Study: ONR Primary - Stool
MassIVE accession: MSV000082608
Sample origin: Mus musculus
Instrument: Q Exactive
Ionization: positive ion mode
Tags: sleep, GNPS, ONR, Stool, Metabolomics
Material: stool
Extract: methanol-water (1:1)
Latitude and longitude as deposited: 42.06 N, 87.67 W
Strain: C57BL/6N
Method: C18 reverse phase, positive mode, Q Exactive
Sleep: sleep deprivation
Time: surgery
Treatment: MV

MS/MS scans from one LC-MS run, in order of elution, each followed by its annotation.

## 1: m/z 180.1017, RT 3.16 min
56.9652: 14; 110.0962: 29 [C7H12N+ (C3H2O2 lost)]; 120.0806: 132 [C8H10N+ (C2H4O2 lost)]; 121.0885: 105 [C8H11N+•]; 134.0960: 15 [C9H12N+ (CH2O2 lost)]
136.1114: 42 [C9H14N+ (CO2 lost)]; 138.0912: 158 [C8H12NO+ (C2H2O lost)]; 156.9693: 17; 162.0911: 59 [C10H12NO+ (H2O lost)]; 180.1016: 999 [C10H14NO2+ (precursor)]
Composition C10H14NO2+; not identified further.

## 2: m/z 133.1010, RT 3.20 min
55.0547: 39; 67.0545: 49 [C5H7+ (C5H6 lost)]; 79.0544: 42 [C6H7+ (C4H6 lost)]; 91.0541: 495 [C7H7+ (C3H6 lost)]; 92.0573: 25
105.0697: 999 [C8H9+ (C2H4 lost)]; 106.0733: 49; 131.0853: 55; 133.1009: 782 [C10H13+ (precursor)]
Composition C10H13+; not identified further.

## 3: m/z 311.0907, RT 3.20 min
107.0487: 62 [C7H7O+]; 145.0644: 38; 210.0666: 30; 211.0750: 111 [C14H11O2+]; 219.0805: 28
237.0909: 63 [C16H13O2+ (C2H2O3 lost)]; 247.0748: 999 [C17H11O2+ (CH2O2 + H2O lost)]; 248.0780: 90; 265.0857: 156 [C17H13O3+ (CH2O2 lost)]; 311.0904: 844 [C18H15O5+ (precursor)]
Ion C18H15O5+, likely [M+H]+ of C18H14O5; structure open.

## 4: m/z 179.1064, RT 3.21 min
91.0539: 462 [C7H7+ (C4H8O2 lost)]; 105.0698: 320 [C8H9+ (C3H6O2 lost)]; 119.0489: 191 [C8H7O+ (C3H8O lost)]; 119.0850: 397 [C9H11+ (C2H4O2 lost)]; 120.0807: 353
133.1012: 614 [C10H13+ (CH2O2 lost)]; 138.0912: 229; 143.0852: 309 [C11H11+ (2 H2O lost)]; 161.0961: 999 [C11H13O+ (H2O lost)]; 179.1064: 857 [C11H15O2+ (precursor)]
Ion C11H15O2+; neutral C11H14O2, RDBE 5; structure open.

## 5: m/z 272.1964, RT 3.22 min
68.9177: 22; 87.0439: 92 [C4H7O2+]; 100.1120: 193 [C6H14N+]; 133.1012: 27 [C10H13+]; 171.1182: 22
173.0082: 21; 254.1862: 257 [C13H24N3O2+ (H2O lost)]; 272.1964: 999 [C13H26N3O3+ (precursor)]
Best ion formula, uncertain: C13H26N3O3+.

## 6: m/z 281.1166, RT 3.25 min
107.0490: 962 [C7H7O+]; 133.0645: 249 [C9H9O+]; 145.0645: 183 [C10H9O+]; 159.0807: 57 [C11H11O+]; 161.0595: 220 [C10H9O2+]
187.0750: 302 [C12H11O2+ (C6H6O lost)]; 239.1062: 101 [C16H15O2+ (C2H2O lost)]; 263.1058: 381 [C18H15O2+ (H2O lost)]; 264.1095: 39; 281.1164: 999 [C18H17O3+ (precursor)]
Composition C18H17O3+; not identified further.

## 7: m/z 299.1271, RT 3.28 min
70.0653: 56; 98.0968: 60; 107.0491: 772 [C7H7O+]; 133.0646: 296 [C9H9O+]; 145.0646: 105 [C10H9O+]
161.0596: 232 [C10H9O2+]; 187.0750: 124 [C12H11O2+]; 239.1065: 65 [C16H15O2+ (C2H4O2 lost)]; 263.1056: 999 [C18H15O2+ (2 H2O lost)]; 281.1160: 800 [C18H17O3+ (H2O lost)]
Tentative: Enterolactone (C18H18O4, [M+H]+), C1(Cc2cccc(O)c2)COC(=O)C1Cc1cccc(O)c1, or a close isomer. (Lignans, neolignans and related compounds > Furanoid lignans)

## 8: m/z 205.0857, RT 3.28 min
91.0543: 49 [C7H7+]; 105.0698: 25; 113.9637: 42; 131.0854: 53 [C10H11+ (C2H2O3 lost)]; 145.0646: 999 [C10H9O+ (C2H4O2 lost)]
159.0804: 175 [C11H11O+ (CH2O2 lost)]; 159.1169: 51; 177.1278: 27; 187.0751: 305 [C12H11O2+ (H2O lost)]; 205.0861: 340 [C12H13O3+ (precursor)]
Composition C12H13O3+; not identified further.

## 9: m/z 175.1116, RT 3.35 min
67.0544: 53 [C5H7+]; 91.0541: 101 [C7H7+ (C5H8O lost)]; 105.0697: 77 [C8H9+ (C4H6O lost)]; 119.0854: 128 [C9H11+ (C3H4O lost)]; 129.0698: 108 [C10H9+ (C2H6O lost)]
131.0853: 69 [C10H11+ (C2H4O lost)]; 133.1010: 71 [C10H13+ (C2H2O lost)]; 147.1166: 106 [C11H15+ (CO lost)]; 157.1011: 329 [C12H13+ (H2O lost)]; 175.1115: 999 [C12H15O+ (precursor)]
Composition C12H15O+; not identified further.

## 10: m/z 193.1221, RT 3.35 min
91.0541: 205 [C7H7+]; 97.0647: 163 [C6H9O+ (C6H8O lost)]; 105.0697: 152 [C8H9+ (C4H8O2 lost)]; 119.0853: 236 [C9H11+ (C3H6O2 lost)]; 133.1010: 343 [C10H13+ (C2H4O2 lost)]
147.1166: 759 [C11H15+ (CH2O2 lost)]; 149.0960: 213 [C10H13O+ (C2H4O lost)]; 157.1010: 613 [C12H13+ (2 H2O lost)]; 175.1115: 999 [C12H15O+ (H2O lost)]; 193.1220: 995 [C12H17O2+ (precursor)]
Composition C12H17O2+; not identified further.

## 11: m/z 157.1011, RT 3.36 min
56.9651: 21; 91.0542: 44 [C7H7+ (C5H6 lost)]; 97.0073: 27; 106.9917: 28; 115.0540: 34 [C9H7+ (C3H6 lost)]
115.9637: 30; 125.0023: 58; 129.0697: 392 [C10H9+ (C2H4 lost)]; 142.0776: 134 [C11H10+•]; 157.1010: 999 [C12H13+ (precursor)]
Composition C12H13+; not identified further.

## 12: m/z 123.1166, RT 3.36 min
55.0547: 41 [C4H7+ (C5H8 lost)]; 57.0703: 25; 67.0545: 265 [C5H7+ (C4H8 lost)]; 72.9373: 81; 79.0543: 133 [C6H7+ (C3H8 lost)]
81.0699: 999 [C6H9+ (C3H6 lost)]; 82.0732: 37; 90.9474: 33; 95.0854: 105 [C7H11+ (C2H4 lost)]; 123.1166: 219 [C9H15+ (precursor)]
Composition C9H15+; not identified further.

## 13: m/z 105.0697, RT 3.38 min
53.0391: 117 [C4H5+ (C4H4 lost)]; 58.0655: 46; 60.9867: 12; 78.9971: 14; 79.0544: 232 [C6H7+ (C2H2 lost)]
95.0491: 21; 97.0076: 133; 99.0029: 12; 103.0541: 142; 105.0697: 999 [C8H9+ (precursor)]
Composition C8H9+; not identified further.

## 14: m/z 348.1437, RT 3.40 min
221.0966: 30; 225.0913: 39; 249.0909: 113 [C17H13O2+ (CH9NO4 lost)]; 253.0855: 37; 267.1006: 293 [C17H15O3+ (CH7NO3 lost)]
277.0861: 27; 295.0958: 999 [C18H15O4+ (2 H2O + NH3 lost)]; 295.1298: 35; 296.0988: 38; 313.1062: 96 [C18H17O5+ (H2O + NH3 lost)]
Composition C18H22NO6+; not identified further.

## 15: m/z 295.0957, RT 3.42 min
107.0491: 26 [C7H7O+]; 207.0802: 27 [C15H11O+ (C3H4O3 lost)]; 221.0959: 144 [C16H13O+ (C2H2O3 lost)]; 225.0908: 72 [C15H13O2+ (C3H2O2 lost)]; 249.0906: 242 [C17H13O2+ (CH2O2 lost)]
253.0848: 21 [C16H13O3+ (C2H2O lost)]; 267.1010: 487 [C17H15O3+ (CO lost)]; 268.1044: 35; 277.0850: 81 [C18H13O3+ (H2O lost)]; 295.0956: 999 [C18H15O4+ (precursor)]
Composition C18H15O4+; not identified further.

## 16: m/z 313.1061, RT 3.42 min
107.0490: 271 [C7H7O+]; 221.0959: 152 [C16H13O+ (C2H4O4 lost)]; 225.0910: 115 [C15H13O2+ (C3H4O3 lost)]; 249.0906: 296 [C17H13O2+ (CH2O2 + H2O lost)]; 253.0854: 141 [C16H13O3+ (C2H4O2 lost)]
267.1010: 449 [C17H15O3+ (CH2O2 lost)]; 277.0852: 278 [C18H13O3+ (2 H2O lost)]; 295.0956: 999 [C18H15O4+ (H2O lost)]; 296.0989: 74; 313.1058: 241 [C18H17O5+ (precursor)]
Ion C18H17O5+, likely [M+H]+ of C18H16O5; structure open.

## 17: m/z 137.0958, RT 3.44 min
67.0546: 643 [C5H7+ (C4H6O lost)]; 69.0702: 246 [C5H9+ (C4H4O lost)]; 79.0544: 224 [C6H7+ (C3H6O lost)]; 81.0699: 346 [C6H9+ (C3H4O lost)]; 91.0542: 227 [C7H7+ (C2H6O lost)]
93.0699: 160 [C7H9+ (C2H4O lost)]; 95.0492: 238 [C6H7O+ (C3H6 lost)]; 95.0855: 222 [C7H11+ (C2H2O lost)]; 109.1009: 376 [C8H13+ (CO lost)]; 137.0959: 999 [C9H13O+ (precursor)]
Composition C9H13O+; not identified further.

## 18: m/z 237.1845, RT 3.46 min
67.0545: 185 [C5H7+]; 81.0699: 305 [C6H9+]; 95.0854: 999 [C7H11+]; 107.0856: 189 [C8H11+]; 109.1012: 572 [C8H13+]
121.1007: 319 [C9H13+]; 123.1170: 236 [C9H15+]; 177.1636: 231 [C13H21+ (C2H4O2 lost)]; 194.0408: 165; 237.1836: 433 [C15H25O2+ (precursor)]
Ion C15H25O2+, likely [M+H]+ of C15H24O2; structure open.

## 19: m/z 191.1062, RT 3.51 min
81.0700: 94 [C6H9+]; 93.0698: 150 [C7H9+ (C5H6O2 lost)]; 119.0852: 111 [C9H11+ (C3H4O2 lost)]; 121.1009: 119 [C9H13+ (C3H2O2 lost)]; 131.0853: 221 [C10H11+ (C2H4O2 lost)]
135.1165: 161 [C10H15+ (C2O2 lost)]; 145.1009: 349 [C11H13+ (CH2O2 lost)]; 163.1115: 737 [C11H15O+ (CO lost)]; 173.0958: 311 [C12H13O+ (H2O lost)]; 191.1063: 999 [C12H15O2+ (precursor)]
Composition C12H15O2+; not identified further.

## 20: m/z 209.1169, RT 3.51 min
81.0699: 211 [C6H9+]; 93.0698: 143 [C7H9+]; 99.0441: 156 [C5H7O2+]; 111.0439: 416 [C6H7O2+ (C6H10O lost)]; 125.0595: 149 [C7H9O2+ (C5H8O lost)]
145.1012: 173 [C11H13+ (CH2O2 + H2O lost)]; 149.0958: 220 [C10H13O+ (C2H4O2 lost)]; 163.1116: 350 [C11H15O+ (CH2O2 lost)]; 191.1062: 741 [C12H15O2+ (H2O lost)]; 209.1169: 999 [C12H17O3+ (precursor)]
Composition C12H17O3+; not identified further.

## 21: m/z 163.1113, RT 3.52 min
79.0543: 113 [C6H7+ (C5H8O lost)]; 81.0699: 88 [C6H9+ (C5H6O lost)]; 93.0698: 217 [C7H9+ (C4H6O lost)]; 107.0853: 111 [C8H11+ (C3H4O lost)]; 119.0854: 130 [C9H11+ (C2H4O lost)]
121.0647: 81 [C8H9O+ (C3H6 lost)]; 121.1010: 130 [C9H13+ (C2H2O lost)]; 135.1166: 120 [C10H15+ (CO lost)]; 145.1009: 165 [C11H13+ (H2O lost)]; 163.1115: 999 [C11H15O+ (precursor)]
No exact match. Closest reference: Dihydrojasmonic Acid, CCCCCC1C(=O)CCC1CC(=O)O ([M+H-2H2O]+ 177.1274), shifted by -14.0157 (-CH2). That gives C11H15O+. The link is tentative. May be an in-source fragment of 19.

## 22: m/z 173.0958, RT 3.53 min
55.0183: 128 [C3H3O+]; 91.0542: 109 [C7H7+ (C5H6O lost)]; 117.0696: 228 [C9H9+ (C3H4O lost)]; 129.0697: 155 [C10H9+ (C2H4O lost)]; 131.0486: 118 [C9H7O+ (C3H6 lost)]
131.0853: 220 [C10H11+ (C2H2O lost)]; 145.0647: 219 [C10H9O+ (C2H4 lost)]; 145.1009: 462 [C11H13+ (CO lost)]; 155.0855: 202 [C12H11+ (H2O lost)]; 173.0959: 999 [C12H13O+ (precursor)]
Composition C12H13O+; not identified further.

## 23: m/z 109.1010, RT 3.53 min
55.0547: 70 [C4H7+ (C4H6 lost)]; 67.0545: 999 [C5H7+ (C3H6 lost)]; 68.0579: 38; 72.9373: 40; 77.9988: 45
79.0542: 81 [C6H7+ (C2H6 lost)]; 81.0334: 38; 81.0699: 275 [C6H9+ (C2H4 lost)]; 87.0040: 243; 109.1011: 741 [C8H13+ (precursor)]
Composition C8H13+; not identified further.

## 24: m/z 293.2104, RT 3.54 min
67.0546: 286 [C5H7+]; 81.0699: 474 [C6H9+]; 95.0491: 481 [C6H7O+]; 105.0698: 388 [C8H9+]; 109.0648: 276 [C7H9O+]
123.0804: 546 [C8H11O+]; 137.0961: 295 [C9H13O+]; 151.1115: 742 [C10H15O+]; 275.2001: 653 [C18H27O2+ (H2O lost)]; 293.2103: 999 [C18H29O3+ (precursor)]
Composition C18H29O3+; not identified further.

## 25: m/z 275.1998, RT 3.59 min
91.0540: 128 [C7H7+]; 93.0698: 160 [C7H9+]; 95.0853: 125 [C7H11+]; 105.0696: 196 [C8H9+]; 119.0855: 192 [C9H11+]
133.1011: 230 [C10H13+]; 147.1167: 218 [C11H15+]; 159.1170: 123 [C12H15+]; 257.1891: 145 [C18H25O+ (H2O lost)]; 275.1998: 999 [C18H27O2+ (precursor)]
Composition C18H27O2+; not identified further. Likely class: Fatty Acyls.

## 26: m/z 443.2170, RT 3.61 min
57.0781: 26; 61.0073: 24; 61.9876: 26; 72.0811: 31; 145.0281: 198 [C9H5O2+]
177.0543: 999 [C10H9O3+]; 250.1439: 73 [C14H20NO3+]; 267.1696: 296 [C14H23N2O3+]; 432.8721: 33
Composition C24H31N2O6+; not identified further. Likely class: Cinnamic acids and derivatives.

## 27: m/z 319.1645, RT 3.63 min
109.1010: 39; 124.0753: 50 [C7H10NO+]; 131.0856: 33; 147.0802: 58 [C10H11O+]; 148.0755: 999 [C9H10NO+]
161.0961: 36; 166.0860: 983 [C9H12NO2+]; 194.0808: 564 [C10H12NO3+]; 273.1589: 257 [C16H21N2O2+ (CH2O2 lost)]; 301.1535: 135 [C17H21N2O3+ (H2O lost)]
Ion C17H23N2O4+, likely [M+H]+ of C17H22N2O4; structure open.

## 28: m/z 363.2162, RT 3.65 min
95.0855: 44 [C7H11+]; 105.0699: 136 [C8H9+]; 119.0852: 47 [C9H11+]; 147.1167: 427 [C11H15+]; 175.1115: 999 [C12H15O+]
176.1150: 41; 193.1220: 870 [C12H17O2+]; 327.1947: 103 [C21H27O3+ (2 H2O lost)]; 345.2057: 543 [C21H29O4+ (H2O lost)]; 363.2153: 633 [C21H31O5+ (precursor)]
Composition C21H31O5+; not identified further.
Candidates for C21H30O5 [M+H]+, with the chance of each: Poststerone, CC(=O)C1CCC2(O)C3=CC(=O)C4CC(O)C(O)CC4(C)C3CCC12C: 0.12; Chaetopenoid D, CCC(C=CC=CC(=O)OC1C=CC2=CC(O)C(O)CC2(C)C1C)CO: 0.11; none of these: 0.77

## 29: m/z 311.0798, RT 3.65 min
68.0497: 61; 92.0494: 60 [C6H6N+]; 108.0442: 377 [C6H6NO+]; 154.0610: 40 [C6H8N3O2+]; 155.0688: 50
156.0112: 697 [C6H6NO2S+]; 156.0766: 894 [C6H10N3O2+]; 218.0229: 137 [C6H8N3O4S+ (C6H7N lost)]; 245.1029: 196 [C12H13N4O2+ (H2O2S lost)]; 311.0799: 999 [C12H15N4O4S+ (precursor)]
C12H14N4O4S, seen as [M+H]+. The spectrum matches Sulfadimethoxine, COc1cc(NS(=O)(=O)c2ccc(N)cc2)nc(OC)n1 (MSI level 2). Could also be Sulfadoxine (COc1ncnc(NS(=O)(=O)c2ccc(N)cc2)c1OC). Compound class: Benzenoids / Benzene and substituted derivatives.

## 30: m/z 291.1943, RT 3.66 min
67.0545: 146 [C5H7+]; 81.0697: 211 [C6H9+]; 93.0697: 150 [C7H9+]; 119.0854: 164 [C9H11+]; 131.0854: 171 [C10H11+]
145.1011: 162 [C11H13+]; 147.0800: 148 [C10H11O+]; 149.0959: 210 [C10H13O+]; 273.1841: 382 [C18H25O2+ (H2O lost)]; 291.1945: 999 [C18H27O3+ (precursor)]
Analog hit: FA 18:2;O3 | [M+H-2H2O]+ | delta -2.0157 | -H2. Ion formula C18H27O3+. The formula is firmer than the structure.

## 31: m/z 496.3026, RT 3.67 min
86.0963: 121 [C5H12N+]; 104.1067: 245 [C5H14NO+]; 124.9993: 41 [C2H6O4P+]; 184.0730: 999 [C5H15NO4P+]; 471.9756: 23
478.2928: 22
[M+H]+ of PC 15:0, C23H46NO8P.

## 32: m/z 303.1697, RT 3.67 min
83.0855: 421 [C6H11+]; 108.0807: 329 [C7H10N+]; 126.0911: 493 [C7H12NO+]; 136.0752: 310 [C8H10NO+]; 150.0912: 999 [C9H12NO+]
178.0859: 557 [C10H12NO2+]; 180.1019: 291 [C10H14NO2+]; 233.1656: 84 [C14H21N2O+ (C3H2O2 lost)]; 275.1747: 202 [C16H23N2O2+ (CO lost)]; 285.1599: 65 [C17H21N2O2+ (H2O lost)]
Composition C17H23N2O3+; not identified further.

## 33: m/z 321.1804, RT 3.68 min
83.0857: 186 [C6H11+]; 108.0806: 613 [C7H10N+]; 126.0910: 426 [C7H12NO+]; 136.0756: 169 [C8H10NO+]; 150.0912: 752 [C9H12NO+]
168.1017: 999 [C9H14NO2+]; 178.0858: 584 [C10H12NO2+]; 196.0964: 193 [C10H14NO3+]; 275.1751: 303 [C16H23N2O2+ (CH2O2 lost)]; 303.1693: 326 [C17H23N2O3+ (H2O lost)]
Ion C17H25N2O4+, likely [M+H]+ of C17H24N2O4; structure open.

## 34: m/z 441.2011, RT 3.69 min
72.0806: 33; 91.9153: 34; 145.0285: 219 [C9H5O2+]; 167.9600: 32; 177.0546: 999 [C10H9O3+ feruloyl acylium]
178.0579: 40; 265.1536: 249 [C14H21N2O3+]; 269.2184: 37; 342.7706: 32
[M+H]+ of C24H28N2O6: Diferuloyl putrescine, COc1cc(C=CC(=O)NCCCCNC(=O)C=Cc2ccc(O)c(OC)c2)ccc1O.
Candidates for C24H28N2O6 [M+H]+, with the chance of each: Diferuloyl putrescine, COc1cc(C=CC(=O)NCCCCNC(=O)C=Cc2ccc(O)c(OC)c2)ccc1O: 0.94; none of these: 0.06

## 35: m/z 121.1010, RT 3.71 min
53.0391: 59 [C4H5+ (C5H8 lost)]; 55.0547: 101 [C4H7+ (C5H6 lost)]; 67.0546: 175 [C5H7+ (C4H6 lost)]; 79.0544: 644 [C6H7+ (C3H6 lost)]; 91.0541: 172 [C7H7+ (C2H6 lost)]
93.0698: 999 [C7H9+ (C2H4 lost)]; 94.0732: 31; 97.0076: 150; 105.0699: 150 [C8H9+ (CH4 lost)]; 121.1010: 825 [C9H13+ (precursor)]
Composition C9H13+; not identified further. Possibly formed in the source.

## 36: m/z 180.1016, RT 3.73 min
56.9651: 57; 93.0697: 61 [C7H9+ (C3H5NO2 lost)]; 116.9711: 53; 120.0807: 177 [C8H10N+ (C2H4O2 lost)]; 121.0884: 103 [C8H11N+•]
133.1007: 115; 138.0915: 198 [C8H12NO+ (C2H2O lost)]; 156.9696: 65; 175.0274: 60; 180.1015: 999 [C10H14NO2+ (precursor)]
Composition C10H14NO2+; not identified further.

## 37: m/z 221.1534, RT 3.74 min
93.0699: 64 [C7H9+]; 105.0697: 69 [C8H9+]; 119.0853: 98 [C9H11+]; 123.0802: 68 [C8H11O+ (C6H10O lost)]; 133.1009: 69 [C10H13+ (C4H8O2 lost)]
161.1322: 131 [C12H17+ (C2H4O2 lost)]; 175.1478: 74 [C13H19+ (CH2O2 lost)]; 193.1584: 999 [C13H21O+ (CO lost)]; 203.1431: 72 [C14H19O+ (H2O lost)]; 221.1532: 339 [C14H21O2+ (precursor)]
Composition C14H21O2+; not identified further.

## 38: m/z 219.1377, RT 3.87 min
81.0699: 211 [C6H9+]; 93.0698: 228 [C7H9+]; 95.0854: 181 [C7H11+]; 123.0803: 201 [C8H11O+ (C6H8O lost)]; 131.0855: 230 [C10H11+ (C4H8O2 lost)]
145.1012: 247 [C11H13+ (C3H6O2 lost)]; 159.1167: 206 [C12H15+ (C2H4O2 lost)]; 173.1322: 999 [C13H17+ (CH2O2 lost)]; 201.1275: 200 [C14H17O+ (H2O lost)]; 219.1378: 842 [C14H19O2+ (precursor)]
Ion C14H19O2+, likely [M+H]+ of C14H18O2; structure open.
